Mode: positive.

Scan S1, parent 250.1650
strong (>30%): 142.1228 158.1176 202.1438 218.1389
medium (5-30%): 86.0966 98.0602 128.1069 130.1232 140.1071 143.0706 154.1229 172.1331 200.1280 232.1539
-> The ion is C11H24NO5+. Estimated probability 1.00. Elutes at 5.6 min.
Assigned peaks: 232.1539: C11H22NO4+; 218.1389: C10H20NO4+; 202.1438: C10H20NO3+; 200.1280: C10H18NO3+; 172.1331: C9H18NO2+; 158.1176: C8H16NO2+; 154.1229: C9H16NO+; 142.1228: C8H16NO+; 140.1071: C8H14NO+; 130.1232: C7H16NO+; 128.1069: C7H14NO+; 98.0602: C5H8NO+; 86.0966: C5H12N+

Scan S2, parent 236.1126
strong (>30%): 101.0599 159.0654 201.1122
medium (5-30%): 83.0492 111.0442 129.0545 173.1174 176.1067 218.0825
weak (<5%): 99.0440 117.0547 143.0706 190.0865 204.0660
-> C9H18NO6+; most likely C9H14O6 as [M+NH4]+. No structure assigned. Estimated probability 0.96. Elutes at 5.6 min.
Assigned peaks: 159.0654: C7H11O4+; 129.0545: C6H9O3+; 111.0442: C6H7O2+; 101.0599: C5H9O2+; 83.0492: C5H7O+
Possible structures for C9H14O6 [M+NH4]+ (probability): triacetin, CC(=O)OCC(COC(C)=O)OC(C)=O (23%); 1,1-diacetyloxypropan-2-yl acetate, CC(=O)OC(C)C(OC(C)=O)OC(C)=O (9%); 6-(acetyloxymethoxy)-6-oxohexanoic acid, CC(=O)OCOC(=O)CCCCC(=O)O (9%); 3,3-diacetyloxypropyl acetate, CC(=O)OCCC(OC(C)=O)OC(C)=O (5%); not listed (54%)

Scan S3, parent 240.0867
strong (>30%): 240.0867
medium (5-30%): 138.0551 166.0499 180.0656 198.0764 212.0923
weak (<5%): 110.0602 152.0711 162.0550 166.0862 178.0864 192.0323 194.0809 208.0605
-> C11H14NO5+; most likely C11H13NO5 as [M+H]+. No structure assigned. Estimated probability 0.72. Elutes at 5.6 min.
Assigned peaks: 240.0867: C11H14NO5+ (precursor); 212.0923: C10H14NO4+; 208.0605: C10H10NO4+; 198.0764: C9H12NO4+; 194.0809: C10H12NO3+; 180.0656: C9H10NO3+; 178.0864: C10H12NO2+; 166.0862: C9H12NO2+; 166.0499: C8H8NO3+; 162.0550: C9H8NO2+; 152.0711: C8H10NO2+; 138.0551: C7H8NO2+; 110.0602: C6H8NO+

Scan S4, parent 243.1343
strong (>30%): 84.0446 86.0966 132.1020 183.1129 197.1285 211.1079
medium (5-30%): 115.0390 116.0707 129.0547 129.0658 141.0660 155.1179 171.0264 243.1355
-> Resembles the [M+H]+ spectrum of Pyroglutamylvaline (CC(C)C(NC(=O)C1CCC(=O)N1)C(=O)O, m/z 229.1183); the precursor differs by +CH2. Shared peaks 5, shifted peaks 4. Likely C11H18N2O4, observed as [M+H]+. Likely change: one more CH2 (methylated form or homolog). Treat the relationship as a lead only. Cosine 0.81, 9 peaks. Elutes at 5.7 min.
Assigned peaks: 243.1355: C11H19N2O4+ (precursor); 211.1079: C10H15N2O3+; 197.1285: C10H17N2O2+; 183.1129: C9H15N2O2+; 155.1179: C8H15N2O+; 132.1020: C6H14NO2+; 129.0658: C5H9N2O2+; 116.0707: C5H10NO2+; 86.0966: C5H12N+; 84.0446: C4H6NO+

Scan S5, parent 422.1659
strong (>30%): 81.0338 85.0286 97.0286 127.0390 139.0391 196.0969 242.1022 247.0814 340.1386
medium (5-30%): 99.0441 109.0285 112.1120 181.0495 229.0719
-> The ion is C17H28NO11+. Estimated probability 0.93. Elutes at 5.7 min.
Assigned peaks: 340.1386: C16H22NO7+; 247.0814: C10H15O7+; 242.1022: C11H16NO5+; 229.0719: C10H13O6+; 196.0969: C10H14NO3+; 181.0495: C9H9O4+; 139.0391: C7H7O3+; 127.0390: C6H7O3+; 112.1120: C7H14N+; 109.0285: C6H5O2+; 99.0441: C5H7O2+; 97.0286: C5H5O2+; 85.0286: C4H5O2+; 81.0338: C5H5O+

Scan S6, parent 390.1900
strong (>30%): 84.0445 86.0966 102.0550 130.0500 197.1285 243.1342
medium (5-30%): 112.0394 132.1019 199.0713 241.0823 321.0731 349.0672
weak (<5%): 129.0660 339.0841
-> C16H28N3O8+; most likely C16H27N3O8 as [M+H]+. No structure assigned. Estimated probability 0.99. Elutes at 5.7 min.
Assigned peaks: 243.1342: C11H19N2O4+; 241.0823: C10H13N2O5+; 199.0713: C8H11N2O4+; 197.1285: C10H17N2O2+; 132.1019: C6H14NO2+; 130.0500: C5H8NO3+; 112.0394: C5H6NO2+; 102.0550: C4H8NO2+; 86.0966: C5H12N+; 84.0445: C4H6NO+

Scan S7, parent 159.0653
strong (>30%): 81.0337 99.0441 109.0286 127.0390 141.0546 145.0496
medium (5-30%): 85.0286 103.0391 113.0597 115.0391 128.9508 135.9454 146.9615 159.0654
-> The ion is C7H11O4+. Estimated probability 1.00. Elutes at 5.8 min.
Assigned peaks: 159.0654: C7H11O4+ (precursor); 145.0496: C6H9O4+; 141.0546: C7H9O3+; 127.0390: C6H7O3+; 115.0391: C5H7O3+; 113.0597: C6H9O2+; 109.0286: C6H5O2+; 103.0391: C4H7O3+; 99.0441: C5H7O2+; 85.0286: C4H5O2+; 81.0337: C5H5O+

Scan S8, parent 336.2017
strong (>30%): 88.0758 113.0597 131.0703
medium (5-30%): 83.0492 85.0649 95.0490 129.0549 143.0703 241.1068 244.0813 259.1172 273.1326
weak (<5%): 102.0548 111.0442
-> The ion is C15H30NO7+. Estimated probability 1.00. Elutes at 5.8 min.
Assigned peaks: 273.1326: C13H21O6+; 259.1172: C12H19O6+; 241.1068: C12H17O5+; 143.0703: C7H11O3+; 131.0703: C6H11O3+; 129.0549: C6H9O3+; 113.0597: C6H9O2+; 111.0442: C6H7O2+; 95.0490: C6H7O+; 85.0649: C5H9O+; 83.0492: C5H7O+

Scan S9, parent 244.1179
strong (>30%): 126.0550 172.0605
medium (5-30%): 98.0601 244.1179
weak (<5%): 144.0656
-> The ion is C11H18NO5+. Estimated probability 1.00. Elutes at 5.8 min.
Assigned peaks: 244.1179: C11H18NO5+ (precursor); 172.0605: C7H10NO4+; 126.0550: C6H8NO2+; 98.0601: C5H8NO+

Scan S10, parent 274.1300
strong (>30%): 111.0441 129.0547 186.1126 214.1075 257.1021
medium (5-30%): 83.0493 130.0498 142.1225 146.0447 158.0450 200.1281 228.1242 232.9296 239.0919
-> The ion is C12H20NO6+. Estimated probability 1.00. Elutes at 5.8 min.
Assigned peaks: 257.1021: C12H17O6+; 239.0919: C12H15O5+; 228.1242: C11H18NO4+; 214.1075: C10H16NO4+; 200.1281: C10H18NO3+; 186.1126: C9H16NO3+; 158.0450: C6H8NO4+; 129.0547: C6H9O3+; 111.0441: C6H7O2+; 83.0493: C5H7O+

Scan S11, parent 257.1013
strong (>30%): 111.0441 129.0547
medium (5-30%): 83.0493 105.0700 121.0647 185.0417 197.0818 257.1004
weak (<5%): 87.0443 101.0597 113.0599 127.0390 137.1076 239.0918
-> The ion is C12H17O6+. Estimated probability 0.99. Elutes at 5.8 min.
Assigned peaks: 257.1004: C12H17O6+ (precursor); 239.0918: C12H15O5+; 197.0818: C10H13O4+; 129.0547: C6H9O3+; 121.0647: C8H9O+; 111.0441: C6H7O2+; 105.0700: C8H9+; 83.0493: C5H7O+

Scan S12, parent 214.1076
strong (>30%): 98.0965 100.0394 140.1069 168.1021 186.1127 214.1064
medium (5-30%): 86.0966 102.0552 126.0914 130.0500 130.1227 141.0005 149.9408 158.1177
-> The ion is C10H16NO4+. Estimated probability 1.00. Elutes at 5.8 min.
Assigned peaks: 214.1064: C10H16NO4+ (precursor); 186.1127: C9H16NO3+; 168.1021: C9H14NO2+; 158.1177: C8H16NO2+; 140.1069: C8H14NO+; 130.1227: C7H16NO+; 130.0500: C5H8NO3+; 126.0914: C7H12NO+; 102.0552: C4H8NO2+; 100.0394: C4H6NO2+; 98.0965: C6H12N+; 86.0966: C5H12N+

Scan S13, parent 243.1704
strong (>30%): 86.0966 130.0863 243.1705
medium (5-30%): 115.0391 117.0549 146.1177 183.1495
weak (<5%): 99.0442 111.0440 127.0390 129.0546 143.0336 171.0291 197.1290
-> C12H23N2O3+; most likely C12H22N2O3 as [M+H]+. No structure assigned. Class: Carboxylic acids and derivatives. Estimated probability 0.91. Elutes at 5.8 min.
Assigned peaks: 243.1705: C12H23N2O3+ (precursor); 183.1495: C10H19N2O+; 146.1177: C7H16NO2+; 130.0863: C6H12NO2+; 117.0549: C5H9O3+; 115.0391: C5H7O3+; 99.0442: C5H7O2+; 86.0966: C5H12N+

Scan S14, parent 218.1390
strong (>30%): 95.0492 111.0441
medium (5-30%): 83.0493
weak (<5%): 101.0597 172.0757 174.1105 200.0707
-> C10H20NO4+; most likely C10H16O4 as [M+NH4]+. No structure assigned. Estimated probability 0.99. Elutes at 5.9 min.
Assigned peaks: 111.0441: C6H7O2+; 95.0492: C6H7O+; 83.0493: C5H7O+
Possible structures for C10H16O4 [M+NH4]+ (probability): [5-(2-ethoxyethoxymethyl)furan-2-yl]methanol, CCOCCOCc1ccc(CO)o1 (24%); not listed (76%)

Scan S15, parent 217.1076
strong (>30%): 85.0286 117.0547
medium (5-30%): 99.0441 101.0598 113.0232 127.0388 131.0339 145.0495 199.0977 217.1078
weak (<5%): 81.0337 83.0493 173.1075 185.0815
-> Ion formula probably C10H17O5+. Estimated probability 0.58. Elutes at 5.9 min.
Assigned peaks: 217.1078: C10H17O5+ (precursor); 199.0977: C10H15O4+; 185.0815: C9H13O4+; 145.0495: C6H9O4+; 131.0339: C5H7O4+; 127.0388: C6H7O3+; 117.0547: C5H9O3+; 113.0232: C5H5O3+; 101.0598: C5H9O2+; 99.0441: C5H7O2+; 85.0286: C4H5O2+

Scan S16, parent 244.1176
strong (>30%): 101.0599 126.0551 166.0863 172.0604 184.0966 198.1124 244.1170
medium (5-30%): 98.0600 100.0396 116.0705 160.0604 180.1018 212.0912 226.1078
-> The ion is C11H18NO5+. Class: Carboxylic acids and derivatives. Estimated probability 0.99. Elutes at 5.9 min.
Assigned peaks: 244.1170: C11H18NO5+ (precursor); 226.1078: C11H16NO4+; 212.0912: C10H14NO4+; 198.1124: C10H16NO3+; 184.0966: C9H14NO3+; 180.1018: C10H14NO2+; 172.0604: C7H10NO4+; 166.0863: C9H12NO2+; 160.0604: C6H10NO4+; 126.0551: C6H8NO2+; 116.0705: C5H10NO2+; 101.0599: C5H9O2+; 100.0396: C4H6NO2+; 98.0600: C5H8NO+

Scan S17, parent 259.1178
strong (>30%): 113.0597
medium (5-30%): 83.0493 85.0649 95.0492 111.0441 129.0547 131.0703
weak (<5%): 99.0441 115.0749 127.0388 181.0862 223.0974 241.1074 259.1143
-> The ion is C12H19O6+. Estimated probability 1.00. Elutes at 6.0 min.
Assigned peaks: 131.0703: C6H11O3+; 129.0547: C6H9O3+; 113.0597: C6H9O2+; 111.0441: C6H7O2+; 95.0492: C6H7O+; 85.0649: C5H9O+; 83.0493: C5H7O+

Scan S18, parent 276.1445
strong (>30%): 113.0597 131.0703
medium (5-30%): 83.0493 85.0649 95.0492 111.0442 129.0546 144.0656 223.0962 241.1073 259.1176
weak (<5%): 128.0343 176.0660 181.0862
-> The ion is C12H22NO6+. Estimated probability 1.00. Elutes at 6.0 min.
Assigned peaks: 259.1176: C12H19O6+; 241.1073: C12H17O5+; 223.0962: C12H15O4+; 131.0703: C6H11O3+; 129.0546: C6H9O3+; 113.0597: C6H9O2+; 111.0442: C6H7O2+; 95.0492: C6H7O+; 85.0649: C5H9O+; 83.0493: C5H7O+

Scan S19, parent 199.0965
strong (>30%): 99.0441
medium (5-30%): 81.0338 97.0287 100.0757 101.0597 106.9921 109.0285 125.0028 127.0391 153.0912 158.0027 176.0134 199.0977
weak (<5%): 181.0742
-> The ion is C10H15O4+. Estimated probability 1.00. Elutes at 6.0 min.
Assigned peaks: 199.0977: C10H15O4+ (precursor); 153.0912: C9H13O2+; 127.0391: C6H7O3+; 109.0285: C6H5O2+; 101.0597: C5H9O2+; 99.0441: C5H7O2+; 97.0287: C5H5O2+; 81.0338: C5H5O+

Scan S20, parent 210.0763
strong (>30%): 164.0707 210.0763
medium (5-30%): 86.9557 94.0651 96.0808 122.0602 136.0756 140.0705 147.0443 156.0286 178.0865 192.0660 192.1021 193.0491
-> The ion is C10H12NO4+. Estimated probability 1.00. Elutes at 6.0 min.
Assigned peaks: 210.0763: C10H12NO4+ (precursor); 193.0491: C10H9O4+; 192.0660: C10H10NO3+; 164.0707: C9H10NO2+; 156.0286: C6H6NO4+; 147.0443: C9H7O2+; 140.0705: C7H10NO2+; 136.0756: C8H10NO+; 122.0602: C7H8NO+; 96.0808: C6H10N+; 94.0651: C6H8N+

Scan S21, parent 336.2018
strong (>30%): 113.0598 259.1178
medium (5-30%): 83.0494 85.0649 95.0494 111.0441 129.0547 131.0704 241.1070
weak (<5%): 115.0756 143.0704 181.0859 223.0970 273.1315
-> C15H30NO7+; most likely C15H26O7 as [M+NH4]+. No structure assigned. Estimated probability 0.99. Elutes at 6.0 min.
Assigned peaks: 259.1178: C12H19O6+; 241.1070: C12H17O5+; 131.0704: C6H11O3+; 129.0547: C6H9O3+; 113.0598: C6H9O2+; 111.0441: C6H7O2+; 95.0494: C6H7O+; 85.0649: C5H9O+; 83.0494: C5H7O+

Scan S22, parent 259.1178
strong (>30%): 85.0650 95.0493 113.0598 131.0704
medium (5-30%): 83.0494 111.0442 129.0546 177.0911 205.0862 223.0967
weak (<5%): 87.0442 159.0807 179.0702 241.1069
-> The ion is C12H19O6+. Estimated probability 1.00. Elutes at 6.1 min.
Assigned peaks: 223.0967: C12H15O4+; 205.0862: C12H13O3+; 179.0702: C10H11O3+; 177.0911: C11H13O2+; 131.0704: C6H11O3+; 129.0546: C6H9O3+; 113.0598: C6H9O2+; 111.0442: C6H7O2+; 95.0493: C6H7O+; 87.0442: C4H7O2+; 85.0650: C5H9O+; 83.0494: C5H7O+

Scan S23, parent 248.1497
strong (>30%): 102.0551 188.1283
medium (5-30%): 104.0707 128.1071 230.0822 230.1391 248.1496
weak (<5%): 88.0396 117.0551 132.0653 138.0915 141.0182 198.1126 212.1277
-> C11H22NO5+; most likely C11H21NO5 as [M+H]+. No structure assigned. Class: Carboxylic acids and derivatives. Estimated probability 0.96. Elutes at 6.1 min.
Assigned peaks: 248.1496: C11H22NO5+ (precursor); 230.1391: C11H20NO4+; 188.1283: C9H18NO3+; 128.1071: C7H14NO+; 104.0707: C4H10NO2+; 102.0551: C4H8NO2+

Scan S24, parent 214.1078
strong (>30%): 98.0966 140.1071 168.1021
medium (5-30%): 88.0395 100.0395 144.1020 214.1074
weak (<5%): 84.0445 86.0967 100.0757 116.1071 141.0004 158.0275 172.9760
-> C10H16NO4+; most likely C10H15NO4 as [M+H]+. No structure assigned. Class: Carboxylic acids and derivatives. Estimated probability 0.86. Elutes at 6.1 min.
Assigned peaks: 214.1074: C10H16NO4+ (precursor); 168.1021: C9H14NO2+; 144.1020: C7H14NO2+; 140.1071: C8H14NO+; 100.0757: C5H10NO+; 100.0395: C4H6NO2+; 98.0966: C6H12N+; 88.0395: C3H6NO2+
Possible structures for C10H15NO4 [M+H]+ (probability): 2-(2,4-dioxopyrrolidin-1-yl)-4-methylpentanoic acid, CC(C)CC(C(=O)O)N1CC(=O)CC1=O (34%); 2-(2,5-dihydroxypyrrol-1-yl)-4-methylpentanoic acid, CC(C)CC(C(=O)O)n1c(O)ccc1O (6%); not listed (60%)

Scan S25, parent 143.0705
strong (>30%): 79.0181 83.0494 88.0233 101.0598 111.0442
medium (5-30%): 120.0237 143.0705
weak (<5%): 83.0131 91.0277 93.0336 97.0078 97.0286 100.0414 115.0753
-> The ion is C7H11O3+. Estimated probability 1.00. Elutes at 6.1 min.
Assigned peaks: 143.0705: C7H11O3+ (precursor); 111.0442: C6H7O2+; 101.0598: C5H9O2+; 83.0494: C5H7O+; 79.0181: C5H3O+
Possible structures for C7H10O3 [M+H]+ (probability): 4,4-dimethoxycyclopent-2-en-1-one, COC1(OC)C=CC(=O)C1 (25%); 3,4-dimethoxycyclopent-2-en-1-one, COC1=CC(=O)CC1OC (11%); 3,5-dimethoxycyclopent-2-en-1-one, COC1=CC(=O)C(OC)C1 (3%); not listed (61%)

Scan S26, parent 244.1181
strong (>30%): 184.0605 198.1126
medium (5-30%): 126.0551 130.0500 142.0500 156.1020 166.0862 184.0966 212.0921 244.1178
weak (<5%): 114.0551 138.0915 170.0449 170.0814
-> The ion is C11H18NO5+. Class: Carboxylic acids and derivatives. Estimated probability 1.00. Elutes at 6.1 min.
Assigned peaks: 244.1178: C11H18NO5+ (precursor); 212.0921: C10H14NO4+; 198.1126: C10H16NO3+; 184.0966: C9H14NO3+; 184.0605: C8H10NO4+; 170.0814: C8H12NO3+; 170.0449: C7H8NO4+; 166.0862: C9H12NO2+; 156.1020: C8H14NO2+; 142.0500: C6H8NO3+; 138.0915: C8H12NO+; 130.0500: C5H8NO3+; 126.0551: C6H8NO2+; 114.0551: C5H8NO2+
Possible structures for C11H19NO6 [M+H-H2O]+ (probability): Leucinopine, CC(C)CC(NC(CCC(=O)O)C(=O)O)C(=O)O (19%); not listed (81%)

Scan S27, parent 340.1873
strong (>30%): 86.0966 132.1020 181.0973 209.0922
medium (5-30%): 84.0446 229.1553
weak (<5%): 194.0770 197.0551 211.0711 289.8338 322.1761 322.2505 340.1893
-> C16H26N3O5+; most likely C16H25N3O5 as [M+H]+. No structure assigned. Estimated probability 0.74. Elutes at 6.1 min.
Assigned peaks: 340.1893: C16H26N3O5+ (precursor); 229.1553: C11H21N2O3+; 211.0711: C9H11N2O4+; 209.0922: C10H13N2O3+; 181.0973: C9H13N2O2+; 132.1020: C6H14NO2+; 86.0966: C5H12N+; 84.0446: C4H6NO+
Possible structures for C16H25N3O5 [M+H]+ (probability): CC(C)CC(NC(=O)C1CCCN1C(=O)C1CCC(=O)N1)C(=O)O (in silico) (8%); CCC(C)C(NC(=O)C1CCCN1C(=O)C1CCC(=O)N1)C(=O)O (in silico) (6%); not listed (86%)

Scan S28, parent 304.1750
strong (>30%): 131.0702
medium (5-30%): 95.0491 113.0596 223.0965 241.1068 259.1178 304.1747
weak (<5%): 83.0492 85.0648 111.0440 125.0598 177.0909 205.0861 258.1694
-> C14H26NO6+; most likely C14H22O6 as [M+NH4]+. No structure assigned. Estimated probability 0.74. Elutes at 6.2 min.
Assigned peaks: 304.1747: C14H26NO6+ (precursor); 259.1178: C12H19O6+; 258.1694: C13H24NO4+; 241.1068: C12H17O5+; 223.0965: C12H15O4+; 205.0861: C12H13O3+; 131.0702: C6H11O3+; 113.0596: C6H9O2+; 95.0491: C6H7O+; 85.0648: C5H9O+

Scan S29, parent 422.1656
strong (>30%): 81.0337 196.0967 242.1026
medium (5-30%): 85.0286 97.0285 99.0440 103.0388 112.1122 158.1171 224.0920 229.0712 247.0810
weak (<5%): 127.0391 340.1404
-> The ion is C17H28NO11+. Estimated probability 0.93. Elutes at 6.2 min.
Assigned peaks: 247.0810: C10H15O7+; 242.1026: C11H16NO5+; 229.0712: C10H13O6+; 224.0920: C11H14NO4+; 196.0967: C10H14NO3+; 158.1171: C8H16NO2+; 112.1122: C7H14N+; 103.0388: C4H7O3+; 99.0440: C5H7O2+; 97.0285: C5H5O2+; 85.0286: C4H5O2+; 81.0337: C5H5O+

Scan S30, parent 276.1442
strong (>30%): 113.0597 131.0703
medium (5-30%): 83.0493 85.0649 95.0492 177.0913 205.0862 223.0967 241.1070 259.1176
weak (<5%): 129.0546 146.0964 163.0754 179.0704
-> The ion is C12H22NO6+. Estimated probability 1.00. Elutes at 6.2 min.
Assigned peaks: 259.1176: C12H19O6+; 241.1070: C12H17O5+; 223.0967: C12H15O4+; 205.0862: C12H13O3+; 179.0704: C10H11O3+; 177.0913: C11H13O2+; 131.0703: C6H11O3+; 129.0546: C6H9O3+; 113.0597: C6H9O2+; 95.0492: C6H7O+; 85.0649: C5H9O+; 83.0493: C5H7O+

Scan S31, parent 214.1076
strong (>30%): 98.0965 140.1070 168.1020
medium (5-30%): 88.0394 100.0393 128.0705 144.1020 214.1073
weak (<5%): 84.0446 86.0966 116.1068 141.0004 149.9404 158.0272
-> The ion is C10H16NO4+. Estimated probability 1.00. Elutes at 6.2 min.
Assigned peaks: 214.1073: C10H16NO4+ (precursor); 168.1020: C9H14NO2+; 144.1020: C7H14NO2+; 140.1070: C8H14NO+; 128.0705: C6H10NO2+; 100.0393: C4H6NO2+; 98.0965: C6H12N+; 88.0394: C3H6NO2+; 84.0446: C4H6NO+

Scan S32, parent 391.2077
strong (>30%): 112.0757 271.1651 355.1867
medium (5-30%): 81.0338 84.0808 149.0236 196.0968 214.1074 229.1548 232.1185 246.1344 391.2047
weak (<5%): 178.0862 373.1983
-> C17H31N2O8+; most likely C17H30N2O8 as [M+H]+. No structure assigned. Class: Carboxylic acids and derivatives. Estimated probability 0.93. Elutes at 6.2 min.
Assigned peaks: 391.2047: C17H31N2O8+ (precursor); 373.1983: C17H29N2O7+; 355.1867: C17H27N2O6+; 271.1651: C13H23N2O4+; 246.1344: C11H20NO5+; 232.1185: C10H18NO5+; 229.1548: C11H21N2O3+; 214.1074: C10H16NO4+; 196.0968: C10H14NO3+; 178.0862: C10H12NO2+; 149.0236: C8H5O3+; 112.0757: C6H10NO+; 84.0808: C5H10N+; 81.0338: C5H5O+

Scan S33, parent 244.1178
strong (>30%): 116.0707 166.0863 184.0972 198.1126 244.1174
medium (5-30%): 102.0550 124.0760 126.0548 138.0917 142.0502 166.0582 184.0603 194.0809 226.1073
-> The ion is C11H18NO5+. Class: Carboxylic acids and derivatives. Estimated probability 1.00. Elutes at 6.2 min.
Assigned peaks: 244.1174: C11H18NO5+ (precursor); 226.1073: C11H16NO4+; 198.1126: C10H16NO3+; 194.0809: C10H12NO3+; 184.0972: C9H14NO3+; 184.0603: C8H10NO4+; 166.0863: C9H12NO2+; 142.0502: C6H8NO3+; 138.0917: C8H12NO+; 126.0548: C6H8NO2+; 124.0760: C7H10NO+; 116.0707: C5H10NO2+; 102.0550: C4H8NO2+
Possible structures for C11H19NO6 [M+H-H2O]+ (probability): Leucinopine, CC(C)CC(NC(CCC(=O)O)C(=O)O)C(=O)O (19%); not listed (81%)

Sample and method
Species: Serratia plymuthica
MS platform: Q-Exactive
Preparation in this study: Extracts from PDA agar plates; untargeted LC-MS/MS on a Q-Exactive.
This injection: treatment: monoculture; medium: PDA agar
Data set: Fusarium - Serratia Interaction
